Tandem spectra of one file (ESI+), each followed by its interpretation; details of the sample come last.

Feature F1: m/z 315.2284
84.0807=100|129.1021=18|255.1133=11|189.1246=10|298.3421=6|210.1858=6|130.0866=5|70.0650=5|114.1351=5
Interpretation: Ion C16H31N2O4+, likely [M+H]+ of C16H30N2O4; structure open. Confidence 0.97. Retention 6.8 min.
Structure candidates for C16H30N2O4 [M+H]+, most likely first: CCCCCCCC(=O)NCCCCC(NC(C)=O)C(=O)O (in silico) 0.17; something else 0.83
Assigned peaks: m/z 210.1858 C13H24NO+; m/z 130.0866 C6H12NO2+; m/z 129.1021 C6H13N2O+; m/z 84.0807 C5H10N+; m/z 70.0650 C4H8N+

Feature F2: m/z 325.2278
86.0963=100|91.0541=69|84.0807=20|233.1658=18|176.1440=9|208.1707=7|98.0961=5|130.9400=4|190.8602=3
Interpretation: Ion formula C21H29N2O+; adduct and structure open. Confidence 1.00. Retention 6.8 min.
Assigned peaks: m/z 233.1658 C14H21N2O+ (C7H8 lost); m/z 176.1440 C12H18N+; m/z 98.0961 C6H12N+; m/z 91.0541 C7H7+; m/z 86.0963 C5H12N+; m/z 84.0807 C5H10N+

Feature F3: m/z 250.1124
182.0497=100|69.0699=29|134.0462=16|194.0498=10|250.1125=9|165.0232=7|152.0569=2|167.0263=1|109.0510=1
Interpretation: Ion formula C11H16N5S+; adduct and structure open. Likely class: Imidazopyrimidines. Confidence 0.99. Retention 6.9 min.
Assigned peaks: m/z 250.1125 precursor; m/z 194.0498 C7H8N5S+ (C4H8 lost); m/z 182.0497 C6H8N5S+ (C5H8 lost); m/z 165.0232 C6H5N4S+ (C5H11N lost); m/z 134.0462 C5H4N5+; m/z 69.0699 C5H9+

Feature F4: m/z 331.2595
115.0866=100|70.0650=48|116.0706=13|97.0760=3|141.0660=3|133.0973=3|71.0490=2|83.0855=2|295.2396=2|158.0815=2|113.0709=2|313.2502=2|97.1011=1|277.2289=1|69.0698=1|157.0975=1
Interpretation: C17H34N2O4, [M+H]+: 3-hydroxylauroyl ornithine or an isomer (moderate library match). C(CCCC)CCCCC(O)CC(=O)NC(CCCN)C(=O)O Chain isomers are possible. Retention 6.9 min.
Assigned peaks: m/z 313.2502 C17H33N2O3+ (H2O lost); m/z 133.0973 C5H13N2O2+; m/z 116.0706 C5H10NO2+; m/z 115.0866 C5H11N2O+; m/z 113.0709 C5H9N2O+; m/z 97.1011 C7H13+; m/z 83.0855 C6H11+; m/z 70.0650 C4H8N+; m/z 69.0698 C5H9+

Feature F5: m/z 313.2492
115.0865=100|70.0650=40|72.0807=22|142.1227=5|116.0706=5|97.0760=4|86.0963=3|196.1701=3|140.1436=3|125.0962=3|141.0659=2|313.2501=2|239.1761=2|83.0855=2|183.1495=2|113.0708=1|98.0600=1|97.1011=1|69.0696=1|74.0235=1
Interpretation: Ion formula C17H33N2O3+; adduct and structure open. Confidence 0.99. Retention 6.9 min.
Structure candidates for C17H34N2O4 [M+H-H2O]+, most likely first: 3-hydroxylauroyl ornithine, CCCCCCCCCC(O)CC(=O)NC(CCCN)C(=O)O 0.06; CCCCCC(O)CC(=O)NC(CCCN)C(=O)OC(C)(C)C (in silico) 0.03; something else 0.91
Assigned peaks: m/z 313.2501 precursor; m/z 142.1227 C8H16NO+; m/z 116.0706 C5H10NO2+; m/z 115.0865 C5H11N2O+; m/z 72.0807 C4H10N+; m/z 70.0650 C4H8N+

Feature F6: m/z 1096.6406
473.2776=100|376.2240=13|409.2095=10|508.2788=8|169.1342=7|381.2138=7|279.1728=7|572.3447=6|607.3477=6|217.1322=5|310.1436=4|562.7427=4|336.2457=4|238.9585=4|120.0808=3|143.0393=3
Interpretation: Unknown. Retention 6.9 min.

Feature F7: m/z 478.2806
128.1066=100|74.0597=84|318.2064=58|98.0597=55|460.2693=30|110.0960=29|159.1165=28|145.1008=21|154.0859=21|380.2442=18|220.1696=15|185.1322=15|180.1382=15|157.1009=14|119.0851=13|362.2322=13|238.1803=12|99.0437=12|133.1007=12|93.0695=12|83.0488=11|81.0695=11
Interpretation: Ion C26H40NO7+, likely [M+H]+ of C26H39NO7; structure open. Confidence 0.71. Retention 7.0 min.
Assigned peaks: m/z 460.2693 C26H38NO6+ (H2O lost); m/z 380.2442 C21H34NO5+ (C5H6O2 lost); m/z 362.2322 C21H32NO4+; m/z 318.2064 C19H28NO3+; m/z 238.1803 C14H24NO2+; m/z 220.1696 C14H22NO+; m/z 185.1322 C14H17+; m/z 180.1382 C11H18NO+; m/z 159.1165 C12H15+; m/z 157.1009 C12H13+; m/z 154.0859 C8H12NO2+; m/z 145.1008 C11H13+; m/z 133.1007 C10H13+; m/z 128.1066 C7H14NO+; m/z 119.0851 C9H11+; m/z 110.0960 C7H12N+; m/z 99.0437 C5H7O2+; m/z 98.0597 C5H8NO+; m/z 93.0695 C7H9+; m/z 83.0488 C5H7O+; m/z 81.0695 C6H9+; m/z 74.0597 C3H8NO+

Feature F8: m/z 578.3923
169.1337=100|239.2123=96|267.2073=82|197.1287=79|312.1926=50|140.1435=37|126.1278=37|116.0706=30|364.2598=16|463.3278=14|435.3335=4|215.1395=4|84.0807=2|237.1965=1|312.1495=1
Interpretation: Ion C30H52N5O6+, likely [M+H]+ of C30H51N5O6; structure open. Confidence 0.97. Retention 7.0 min.
Assigned peaks: m/z 463.3278 C25H43N4O4+; m/z 435.3335 C24H43N4O3+; m/z 364.2598 C20H34N3O3+; m/z 312.1926 C15H26N3O4+; m/z 267.2073 C15H27N2O2+; m/z 239.2123 C14H27N2O+; m/z 197.1287 C10H17N2O2+; m/z 169.1337 C9H17N2O+; m/z 140.1435 C9H18N+; m/z 126.1278 C8H16N+; m/z 116.0706 C5H10NO2+

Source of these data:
Organism: Burkholderia
Instrument: Orbitrap ID-X
Study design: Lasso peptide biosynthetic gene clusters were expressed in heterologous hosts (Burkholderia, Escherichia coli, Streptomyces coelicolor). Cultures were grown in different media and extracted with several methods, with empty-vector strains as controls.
Extract: butanol
Medium: M20
Method: Orbitrap ID-X LC-MS/MS
Project: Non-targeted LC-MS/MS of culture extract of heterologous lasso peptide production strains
